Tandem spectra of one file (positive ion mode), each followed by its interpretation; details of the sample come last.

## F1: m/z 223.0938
strong (>30%): 98.975 112.050 [C4H6N3O+]
medium (5-30%): 95.024 [C4H3N2O+] 99.979 116.986
weak (<5%): 53.005 94.125 96.922 117.080 117.970 117.989 162.814 218.005
Annotation?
Composition C8H11N6O2+; not identified further. Likely class: Diazines. It comes off at 2.4 min.

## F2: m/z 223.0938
strong (>30%): 112.050 [C4H6N3O+]
medium (5-30%): 98.975 99.979 116.986
weak (<5%): 90.077 95.024 [C4H3N2O+] 110.963 117.989 123.992 134.996 140.001 146.092 152.905 169.857
Identity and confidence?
Composition C8H11N6O2+; not identified further. Likely class: Diazines. It comes off at 2.5 min.

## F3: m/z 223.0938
strong (>30%): 112.050 [C4H6N3O+]
medium (5-30%): 98.975 99.978 116.986 140.002
weak (<5%): 58.031 95.024 117.989 134.996
What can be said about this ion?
Composition C8H11N6O2+; not identified further. Likely class: Diazines. It comes off at 2.7 min.

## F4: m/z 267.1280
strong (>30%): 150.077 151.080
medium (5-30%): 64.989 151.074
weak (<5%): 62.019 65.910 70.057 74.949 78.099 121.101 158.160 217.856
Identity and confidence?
Not annotated. It comes off at 2.7 min.

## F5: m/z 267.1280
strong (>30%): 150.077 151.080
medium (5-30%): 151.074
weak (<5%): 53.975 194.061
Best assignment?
Not annotated. It comes off at 2.8 min.

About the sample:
Instrument: Thermo Fusion
Run type: standard
Material: metabolite standards
Method: positive ion mode
Project: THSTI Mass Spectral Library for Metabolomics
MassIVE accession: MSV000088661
